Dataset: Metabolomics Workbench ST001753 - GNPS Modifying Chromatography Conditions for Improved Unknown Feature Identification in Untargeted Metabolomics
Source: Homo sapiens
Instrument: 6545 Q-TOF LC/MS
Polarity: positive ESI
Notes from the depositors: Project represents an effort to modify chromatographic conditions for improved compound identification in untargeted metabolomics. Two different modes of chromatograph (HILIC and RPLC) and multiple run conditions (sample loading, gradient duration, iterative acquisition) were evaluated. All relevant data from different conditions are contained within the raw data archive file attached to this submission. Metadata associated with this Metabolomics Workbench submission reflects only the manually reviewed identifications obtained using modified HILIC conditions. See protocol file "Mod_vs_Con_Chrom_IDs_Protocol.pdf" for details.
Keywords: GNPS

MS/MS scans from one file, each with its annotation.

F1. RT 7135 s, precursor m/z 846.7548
67.0519 58
81.0694 152 C6H9+
127.1135 39
147.1154 42
179.1767 34
207.0612 36
226.9498 33
240.2365 47
263.2307 29
265.2551 43
285.2405 30
339.2861 35
496.2289 33
546.4490 31
547.4693 392 C35H63O4+
548.4770 71
549.4876 999 C35H65O4+
550.4932 105
573.4893 370 C37H65O4+
574.4828 51 C36H64NO4+
575.5003 541 C37H67O4+
576.5024 88
601.5217 479
602.5185 29
812.7153 41
829.7219 189
843.0433 34
846.7536 410 C53H100NO6+ precursor
Identity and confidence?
[M+NH4]+ of TG 50:3, C53H96O6 (rule-based lipid annotation).

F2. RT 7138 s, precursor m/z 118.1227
43.0543 26
44.0502 999 C2H6N+
45.0340 493 C2H5O+
46.0654 69 C2H8N+
58.0653 240 C3H8N+
59.0732 240
72.0812 692 C4H10N+
74.0963 347 C4H12N+
90.0908 41
100.1123 590 C6H14N+
118.1220 303 C6H16NO+ precursor
Best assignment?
[M+H]+, C6H15NO, OCCN(CC)CC, N,N-Diethylethanolamine [level 2] No standard was run, so an isomer is possible.

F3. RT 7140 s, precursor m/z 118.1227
44.0503 999 C2H6N+
45.0339 334 C2H5O+
46.0655 119 C2H8N+
58.0661 257
59.0732 163
70.0643 36 C4H8N+
72.0808 763 C4H10N+
74.0964 371 C4H12N+
76.9336 38
98.0963 27
100.1122 577 C6H14N+
118.1223 290 C6H16NO+ precursor
Identity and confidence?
[M+H]+ of N,N-Diethylethanolamine (C6H15NO); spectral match. C(CO)N(CC)CC

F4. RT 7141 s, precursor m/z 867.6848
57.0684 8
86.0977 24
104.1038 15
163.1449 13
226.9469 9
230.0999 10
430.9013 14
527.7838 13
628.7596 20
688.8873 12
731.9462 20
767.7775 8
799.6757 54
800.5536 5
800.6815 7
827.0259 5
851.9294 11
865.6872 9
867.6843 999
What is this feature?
Not annotated.

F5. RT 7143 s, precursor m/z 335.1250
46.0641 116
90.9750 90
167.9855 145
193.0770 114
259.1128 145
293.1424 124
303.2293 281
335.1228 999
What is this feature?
No annotation.

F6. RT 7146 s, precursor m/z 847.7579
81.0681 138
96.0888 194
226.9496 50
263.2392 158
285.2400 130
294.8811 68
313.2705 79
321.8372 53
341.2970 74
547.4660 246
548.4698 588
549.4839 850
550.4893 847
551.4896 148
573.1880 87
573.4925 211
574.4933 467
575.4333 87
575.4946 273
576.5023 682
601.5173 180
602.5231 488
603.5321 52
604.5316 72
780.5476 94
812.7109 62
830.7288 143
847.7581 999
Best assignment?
Not annotated.

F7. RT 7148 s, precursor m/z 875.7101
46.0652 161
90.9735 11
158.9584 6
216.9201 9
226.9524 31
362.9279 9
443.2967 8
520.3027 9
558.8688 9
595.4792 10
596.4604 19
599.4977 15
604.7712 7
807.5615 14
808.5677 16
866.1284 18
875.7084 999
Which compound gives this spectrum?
No confident match or formula.

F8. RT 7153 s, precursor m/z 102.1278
41.0389 95 C3H5+
44.0499 147 C2H6N+
46.0656 475 C2H8N+
57.0707 51 C4H9+
58.0654 999 C3H8N+
59.0732 25
72.0811 128 C4H10N+
74.0969 517 C4H12N+
102.1273 622 C6H16N+ precursor
What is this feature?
Ion formula C6H16N+; adduct and structure open. Confidence 1.00.

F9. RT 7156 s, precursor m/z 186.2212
41.0388 181
44.0491 30
57.0701 329 C4H9+ (piece *CCCC)
74.0957 260 C4H12N+
86.0969 27 C5H12N+
125.8668 23
128.1420 29
130.1581 460 C8H20N+ (piece *N(CCCC)CCCC)
186.2204 999 C12H28N+ precursor
Annotation?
[M+H]+, C12H27N, CCCCN(CCCC)CCCC, Tributylamine [level 2]

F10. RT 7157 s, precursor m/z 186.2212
41.0388 165 C3H5+
57.0697 384 C4H9+
72.0803 12
74.0964 197 C4H12N+
86.0945 10
96.9221 13
128.1422 49 C8H18N+
130.1588 496 C8H20N+
186.2204 999 C12H28N+ precursor
Annotation?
Ion formula C12H28N+; adduct and structure open. Class: Organonitrogen compounds. Confidence 1.00.

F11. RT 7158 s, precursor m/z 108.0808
41.0391 86 C3H5+
42.0343 73 C2H4N+
53.0387 20
65.0380 86 C5H5+
67.0288 9
67.0544 131 C5H7+
75.0212 33
79.0516 17
80.0498 109 C5H6N+
81.0440 10
81.0585 29
92.0489 84 C6H6N+
93.0578 43 C6H7N+•
108.0803 999 C7H10N+ precursor
Annotation?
C7H9N, [M+H]+: 2,6-Dimethylpyridine or an isomer (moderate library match). Cc1cccc(C)n1

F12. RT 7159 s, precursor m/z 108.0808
41.0388 107 C3H5+
42.0343 66 C2H4N+
53.9387 16
65.0375 34 C5H5+
67.0407 20
67.0541 139 C5H7+
80.0496 20 C5H6N+
82.0657 46
92.0489 95 C6H6N+
93.0562 62 C6H7N+•
106.0640 65
108.0804 999 C7H10N+ precursor
Identity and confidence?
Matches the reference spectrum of 2,6-Dimethylpyridine. Formula C7H9N, ion [M+H]+, structure Cc1cccc(C)n1. A positional isomer or stereoisomer could give the same spectrum.

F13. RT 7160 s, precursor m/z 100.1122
41.0388 120 C3H5+
43.0544 37
44.0496 999 C2H6N+
45.0336 53
55.0549 496 C4H7+
58.0288 490
69.0320 60
71.9285 176
72.0809 310 C4H10N+
72.9366 70
83.0860 39
100.1118 356 C6H14N+ precursor
Identity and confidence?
C6H14N+; most likely C6H13N as [M+H]+. No structure assigned. Confidence 0.97.
Candidates for C6H13N [M+H]+, with the chance of each: CC1CCCCN1 0.13 | Cyclohexylamine, NC1CCCCC1 0.06 | 2,5-dimethylpyrrolidine, CC1CCC(C)N1 0.03 | none of these 0.78

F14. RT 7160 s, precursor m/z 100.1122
41.0391 220 C3H5+
44.0496 999 C2H6N+
55.0540 398 C4H7+
55.9340 22
56.0504 79
58.0290 426
67.9328 50
69.0339 61
70.0656 34
71.9273 91
72.0809 388 C4H10N+
72.9366 143
82.0634 58
83.0853 35
98.0621 46
100.1118 249 C6H14N+ precursor
Which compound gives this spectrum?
C6H14N+; most likely C6H13N as [M+H]+. No structure assigned. Confidence 0.97.
Candidates for C6H13N [M+H]+, with the chance of each: CC1CCCCN1 0.13 | Cyclohexylamine, NC1CCCCC1 0.06 | 2,5-dimethylpyrrolidine, CC1CCC(C)N1 0.03 | none of these 0.78

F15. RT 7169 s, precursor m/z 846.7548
85.0649 27
97.1027 58
107.0841 40
111.1151 33
135.1165 29
209.1110 47
226.9508 37
235.2009 23
245.2274 37
263.2339 42
265.2540 55
285.2384 25
312.2693 22
313.2770 61
547.4673 321
548.4745 37
549.4867 999 C35H65O4+
550.4913 150
573.4871 667 C37H65O4+
574.4885 130
575.5007 636 C37H67O4+
576.5035 127
601.5184 292 C39H69O4+
642.8069 26
687.7834 37
829.7300 112 C53H97O6+
830.7373 22
846.7518 728 C53H100NO6+ precursor
Which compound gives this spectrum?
triacylglycerol; TG 50:3; C53H96O6; [M+NH4]+.

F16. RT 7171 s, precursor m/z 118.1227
44.0500 999 C2H6N+
45.0339 504 C2H5O+
46.0651 88 C2H8N+
51.9409 37
55.9349 45
58.0657 268 C3H8N+
59.0731 157
68.9353 32
70.0637 38
71.9304 27
72.0810 773 C4H10N+
74.0964 272 C4H12N+
76.9325 28
90.0918 26
100.1119 538 C6H14N+
118.1225 363 C6H16NO+ precursor
What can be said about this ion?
C6H15NO, seen as [M+H]+. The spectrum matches N,N-Diethylethanolamine, CCN(CC)CCO (MSI level 2). A positional isomer or stereoisomer could give the same spectrum.

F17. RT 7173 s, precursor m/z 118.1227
42.0344 60
44.0502 999 C2H6N+
45.0343 357 C2H5O+
46.0657 114 C2H8N+
56.0493 22 C3H6N+
58.0657 267 C3H8N+
59.0730 144
67.9350 25
68.9424 50
70.0643 32 C4H8N+
72.0810 665 C4H10N+
72.9367 24
74.0970 328 C4H12N+
90.0903 43
100.1121 475 C6H14N+
118.1222 252 C6H16NO+ precursor
What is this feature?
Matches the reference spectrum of N,N-Diethylethanolamine. Formula C6H15NO, ion [M+H]+, structure CCN(CC)CCO.

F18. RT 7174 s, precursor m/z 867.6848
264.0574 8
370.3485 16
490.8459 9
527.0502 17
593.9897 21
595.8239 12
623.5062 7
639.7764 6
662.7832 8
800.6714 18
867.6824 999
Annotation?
Unassigned.

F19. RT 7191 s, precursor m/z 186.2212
41.0387 108
57.0480 12
57.0703 371 C4H9+ (piece *CCCC)
74.0968 215 C4H12N+
86.0960 26 C5H12N+
128.1435 44 C8H18N+ (piece *N(CCCC)CCCC)
130.1588 434 C8H20N+ (piece *N(CCCC)CCCC)
140.9709 9
186.2208 999 C12H28N+ precursor
Best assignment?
Putatively Tributylamine (C12H27N, [M+H]+): CCCCN(CCCC)CCCC

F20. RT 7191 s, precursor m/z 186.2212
41.0393 280 C3H5+
57.0699 382 C4H9+
69.9510 29
72.0813 23
74.0965 239 C4H12N+
86.0974 58
109.1037 17
128.1409 30
130.1583 673 C8H20N+
186.2208 999 C12H28N+ precursor
Which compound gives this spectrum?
Ion formula C12H28N+; adduct and structure open. Confidence 1.00.
